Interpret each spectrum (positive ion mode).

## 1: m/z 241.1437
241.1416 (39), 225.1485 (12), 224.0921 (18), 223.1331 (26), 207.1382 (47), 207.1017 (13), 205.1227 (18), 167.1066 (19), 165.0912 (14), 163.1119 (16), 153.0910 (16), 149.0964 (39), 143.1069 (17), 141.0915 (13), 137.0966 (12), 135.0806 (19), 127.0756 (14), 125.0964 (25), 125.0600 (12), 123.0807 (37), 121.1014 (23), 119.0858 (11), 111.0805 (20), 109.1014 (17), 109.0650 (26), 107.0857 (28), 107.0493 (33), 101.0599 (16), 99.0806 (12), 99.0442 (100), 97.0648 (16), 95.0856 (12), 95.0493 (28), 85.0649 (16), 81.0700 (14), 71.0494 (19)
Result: Composition C13H21O4+; not identified further. Retention time: 2.5 min.

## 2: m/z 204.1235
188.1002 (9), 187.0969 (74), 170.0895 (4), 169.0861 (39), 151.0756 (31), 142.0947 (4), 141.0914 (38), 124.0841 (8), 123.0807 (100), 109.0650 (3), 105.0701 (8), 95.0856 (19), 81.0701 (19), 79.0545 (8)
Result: Composition C9H18NO4+; not identified further. Retention time: 2.5 min.

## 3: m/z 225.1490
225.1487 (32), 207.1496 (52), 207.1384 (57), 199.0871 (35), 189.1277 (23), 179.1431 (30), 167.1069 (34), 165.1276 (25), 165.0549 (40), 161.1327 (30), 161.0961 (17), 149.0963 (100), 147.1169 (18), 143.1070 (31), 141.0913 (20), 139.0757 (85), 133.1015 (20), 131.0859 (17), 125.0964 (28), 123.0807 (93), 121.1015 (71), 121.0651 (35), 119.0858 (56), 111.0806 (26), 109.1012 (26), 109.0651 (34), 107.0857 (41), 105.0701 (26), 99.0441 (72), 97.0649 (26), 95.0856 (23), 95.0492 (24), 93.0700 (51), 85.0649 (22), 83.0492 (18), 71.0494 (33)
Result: Composition C13H21O3+; not identified further. Retention time: 2.5 min.

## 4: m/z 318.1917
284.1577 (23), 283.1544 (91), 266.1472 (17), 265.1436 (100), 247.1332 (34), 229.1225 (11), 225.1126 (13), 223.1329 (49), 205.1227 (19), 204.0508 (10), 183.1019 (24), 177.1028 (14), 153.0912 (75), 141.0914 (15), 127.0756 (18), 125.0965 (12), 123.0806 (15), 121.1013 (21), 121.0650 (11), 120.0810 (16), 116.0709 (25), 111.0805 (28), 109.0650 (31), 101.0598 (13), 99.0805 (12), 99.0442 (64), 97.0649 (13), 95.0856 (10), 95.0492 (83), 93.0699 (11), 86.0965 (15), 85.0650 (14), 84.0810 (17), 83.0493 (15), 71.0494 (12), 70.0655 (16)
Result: Fragment formulas: 283.1544 C15H23O5+, 265.1436 C15H21O4+, 153.0912 C9H13O2+, 95.0492 C6H7O+. Composition C15H28NO6+; not identified further. Retention time: 2.5 min.

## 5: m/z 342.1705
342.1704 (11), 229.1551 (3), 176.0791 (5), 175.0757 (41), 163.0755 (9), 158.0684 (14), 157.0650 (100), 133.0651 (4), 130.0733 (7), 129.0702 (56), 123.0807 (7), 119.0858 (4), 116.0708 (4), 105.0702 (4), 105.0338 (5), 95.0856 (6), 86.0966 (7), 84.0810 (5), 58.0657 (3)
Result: Composition C20H24NO4+; not identified further. Retention time: 2.5 min.

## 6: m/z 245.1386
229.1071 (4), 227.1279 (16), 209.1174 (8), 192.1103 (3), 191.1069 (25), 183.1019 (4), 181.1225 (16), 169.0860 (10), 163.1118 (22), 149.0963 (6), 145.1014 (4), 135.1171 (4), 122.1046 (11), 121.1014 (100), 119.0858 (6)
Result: Ion C12H21O5+, likely [M+H]+ of C12H20O5; structure open. Retention time: 2.6 min.

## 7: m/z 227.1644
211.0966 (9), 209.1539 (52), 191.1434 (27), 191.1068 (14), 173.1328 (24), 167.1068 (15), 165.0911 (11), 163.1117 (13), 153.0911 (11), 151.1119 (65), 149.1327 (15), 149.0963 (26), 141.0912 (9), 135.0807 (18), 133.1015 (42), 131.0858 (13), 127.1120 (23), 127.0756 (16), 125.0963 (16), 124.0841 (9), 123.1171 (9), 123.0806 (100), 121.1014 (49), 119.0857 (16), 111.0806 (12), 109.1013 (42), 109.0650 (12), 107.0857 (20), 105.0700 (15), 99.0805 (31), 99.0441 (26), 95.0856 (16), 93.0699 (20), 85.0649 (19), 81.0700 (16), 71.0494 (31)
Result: Main product ions: 209.1539 C13H21O2+, 151.1119 C10H15O+, 123.0806 C8H11O+, 121.1014 C9H13+. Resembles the [M+H]+ spectrum of 7-methylidene-10-oxo-4-propan-2-ylundec-5-enoic acid (C=C(C=CC(CCC(=O)O)C(C)C)CCC(C)=O, m/z 253.1798); the precursor differs by -C2H2. (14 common, 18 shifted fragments) Likely C13H22O3, observed as [M+H]+. The link is tentative. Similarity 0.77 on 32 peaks. Retention time: 2.7 min.

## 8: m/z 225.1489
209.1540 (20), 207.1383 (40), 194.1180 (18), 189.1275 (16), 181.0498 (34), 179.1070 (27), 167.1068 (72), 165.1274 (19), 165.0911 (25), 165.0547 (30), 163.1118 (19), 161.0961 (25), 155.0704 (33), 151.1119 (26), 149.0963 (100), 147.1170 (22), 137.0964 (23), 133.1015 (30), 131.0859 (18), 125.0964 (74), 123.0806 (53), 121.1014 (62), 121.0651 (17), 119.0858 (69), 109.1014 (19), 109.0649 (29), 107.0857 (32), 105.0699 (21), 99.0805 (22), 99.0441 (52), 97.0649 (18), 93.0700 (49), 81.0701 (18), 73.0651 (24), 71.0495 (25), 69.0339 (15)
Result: Fragment formulas: 167.1068 C10H15O2+, 149.0963 C10H13O+, 125.0964 C8H13O+, 119.0858 C9H11+. Ion C13H21O3+, likely [M+H]+ of C13H20O3; structure open. Retention time: 2.7 min.

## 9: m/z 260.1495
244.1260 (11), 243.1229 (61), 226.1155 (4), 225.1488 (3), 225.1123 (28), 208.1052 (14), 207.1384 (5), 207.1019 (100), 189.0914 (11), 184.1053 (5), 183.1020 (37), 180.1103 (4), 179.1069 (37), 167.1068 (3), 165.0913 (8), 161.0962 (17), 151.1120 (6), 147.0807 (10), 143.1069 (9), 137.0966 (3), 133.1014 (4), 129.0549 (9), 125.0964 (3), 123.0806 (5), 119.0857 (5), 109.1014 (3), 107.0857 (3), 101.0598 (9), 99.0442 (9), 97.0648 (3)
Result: Ion C12H22NO5+, likely [M+NH4]+ of C12H18O5; structure open. Retention time: 2.8 min.

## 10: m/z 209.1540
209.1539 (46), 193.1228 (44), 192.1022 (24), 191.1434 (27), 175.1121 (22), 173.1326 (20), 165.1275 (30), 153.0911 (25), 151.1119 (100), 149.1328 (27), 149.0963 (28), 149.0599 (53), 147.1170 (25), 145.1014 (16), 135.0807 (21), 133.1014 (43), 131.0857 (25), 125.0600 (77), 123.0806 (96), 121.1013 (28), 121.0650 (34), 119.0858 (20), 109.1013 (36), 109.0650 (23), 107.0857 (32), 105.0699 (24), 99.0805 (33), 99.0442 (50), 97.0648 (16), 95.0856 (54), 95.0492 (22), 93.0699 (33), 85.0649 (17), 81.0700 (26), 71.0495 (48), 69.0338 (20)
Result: Composition C13H21O2+; not identified further. Retention time: 2.8 min.

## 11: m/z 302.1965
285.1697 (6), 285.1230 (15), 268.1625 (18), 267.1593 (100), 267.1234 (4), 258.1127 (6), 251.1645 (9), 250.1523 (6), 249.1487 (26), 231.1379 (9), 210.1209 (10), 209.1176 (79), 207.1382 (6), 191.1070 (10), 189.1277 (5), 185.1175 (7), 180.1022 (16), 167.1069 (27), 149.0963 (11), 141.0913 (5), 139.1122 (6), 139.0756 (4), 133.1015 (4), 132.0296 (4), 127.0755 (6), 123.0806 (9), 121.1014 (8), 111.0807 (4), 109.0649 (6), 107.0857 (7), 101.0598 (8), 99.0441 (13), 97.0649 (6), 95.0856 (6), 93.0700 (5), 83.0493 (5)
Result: Fragment formulas: 267.1593 C15H23O4+, 249.1487 C15H21O3+, 209.1176 C12H17O3+, 167.1069 C10H15O2+, 149.0963 C10H13O+, 99.0441 C5H7O2+. Ion C15H28NO5+, likely [M+NH4]+ of C15H24O5; structure open. Retention time: 3.0 min.

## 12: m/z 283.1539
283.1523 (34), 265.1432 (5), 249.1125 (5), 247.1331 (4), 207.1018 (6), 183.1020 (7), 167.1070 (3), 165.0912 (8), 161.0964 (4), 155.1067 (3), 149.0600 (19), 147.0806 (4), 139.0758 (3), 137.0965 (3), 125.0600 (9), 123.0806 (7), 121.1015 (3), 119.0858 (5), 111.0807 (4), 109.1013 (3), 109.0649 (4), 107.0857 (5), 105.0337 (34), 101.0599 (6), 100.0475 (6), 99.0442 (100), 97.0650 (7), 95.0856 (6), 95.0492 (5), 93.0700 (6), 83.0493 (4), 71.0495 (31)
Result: Composition C15H23O5+; not identified further. Retention time: 3.0 min.

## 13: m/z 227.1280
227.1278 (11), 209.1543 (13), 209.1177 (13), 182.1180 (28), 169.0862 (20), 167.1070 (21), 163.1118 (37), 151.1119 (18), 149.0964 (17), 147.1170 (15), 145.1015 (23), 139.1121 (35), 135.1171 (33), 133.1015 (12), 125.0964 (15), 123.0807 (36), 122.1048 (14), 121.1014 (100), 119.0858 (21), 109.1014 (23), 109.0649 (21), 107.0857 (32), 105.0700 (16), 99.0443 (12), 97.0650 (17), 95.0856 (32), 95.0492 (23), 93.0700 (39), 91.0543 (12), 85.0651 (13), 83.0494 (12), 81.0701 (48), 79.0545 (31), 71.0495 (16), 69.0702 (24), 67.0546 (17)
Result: Composition C12H19O4+; not identified further. Retention time: 3.1 min.

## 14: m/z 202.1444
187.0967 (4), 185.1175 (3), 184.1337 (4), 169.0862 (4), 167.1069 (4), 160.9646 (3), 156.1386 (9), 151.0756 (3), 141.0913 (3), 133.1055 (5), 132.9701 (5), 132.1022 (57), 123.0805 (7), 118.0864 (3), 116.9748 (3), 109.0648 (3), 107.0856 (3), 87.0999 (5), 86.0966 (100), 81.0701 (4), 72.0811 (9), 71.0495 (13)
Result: Fragments: 132.1022 C6H14NO2+, 86.0966 C5H12N+, 72.0811 C4H10N+, 71.0495 C4H7O+. Ion C10H20NO3+, likely [M+H]+ of C10H19NO3; structure open. Retention time: 3.2 min.

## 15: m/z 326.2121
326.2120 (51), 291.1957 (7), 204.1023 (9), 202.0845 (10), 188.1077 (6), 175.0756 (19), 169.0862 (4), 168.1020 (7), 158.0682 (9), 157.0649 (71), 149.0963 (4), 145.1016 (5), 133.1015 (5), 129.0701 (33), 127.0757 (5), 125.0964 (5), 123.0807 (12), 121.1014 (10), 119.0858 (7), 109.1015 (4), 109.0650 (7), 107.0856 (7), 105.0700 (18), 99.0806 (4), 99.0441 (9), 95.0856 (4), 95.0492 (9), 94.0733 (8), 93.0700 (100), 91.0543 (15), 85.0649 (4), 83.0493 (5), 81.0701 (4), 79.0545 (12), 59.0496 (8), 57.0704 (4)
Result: Composition C21H28NO2+; not identified further. Retention time: 3.3 min.

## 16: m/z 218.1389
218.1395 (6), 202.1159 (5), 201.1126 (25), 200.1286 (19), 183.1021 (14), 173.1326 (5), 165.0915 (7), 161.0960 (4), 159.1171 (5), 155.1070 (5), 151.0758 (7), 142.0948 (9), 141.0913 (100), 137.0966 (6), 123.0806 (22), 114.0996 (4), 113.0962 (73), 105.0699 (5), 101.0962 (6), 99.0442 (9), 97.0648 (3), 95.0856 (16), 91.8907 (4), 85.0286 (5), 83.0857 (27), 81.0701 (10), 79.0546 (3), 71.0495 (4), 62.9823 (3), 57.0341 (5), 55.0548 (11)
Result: Composition C10H20NO4+; not identified further. Retention time: 3.3 min.

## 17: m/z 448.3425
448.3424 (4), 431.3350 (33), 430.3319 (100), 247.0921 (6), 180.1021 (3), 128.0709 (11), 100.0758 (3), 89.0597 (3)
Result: Composition C27H46NO4+; not identified further. Class: Steroids and steroid derivatives. Retention time: 3.4 min.

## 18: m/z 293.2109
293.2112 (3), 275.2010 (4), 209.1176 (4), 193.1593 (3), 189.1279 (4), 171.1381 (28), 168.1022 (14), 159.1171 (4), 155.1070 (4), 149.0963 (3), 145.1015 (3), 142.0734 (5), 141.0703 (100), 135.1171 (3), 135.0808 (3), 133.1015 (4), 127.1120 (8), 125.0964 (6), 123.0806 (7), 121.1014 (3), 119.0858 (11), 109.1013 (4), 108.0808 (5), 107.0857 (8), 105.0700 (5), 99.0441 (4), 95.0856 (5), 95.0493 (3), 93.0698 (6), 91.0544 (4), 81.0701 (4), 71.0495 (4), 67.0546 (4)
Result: Composition C18H29O3+; not identified further. Retention time: 3.5 min.

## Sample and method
Sample origin: Homo sapiens
Acquired on: Q Exactive
Study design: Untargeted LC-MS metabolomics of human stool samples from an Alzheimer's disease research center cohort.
This injection: material: stool
Study: U19 Stanford ADRC Samples
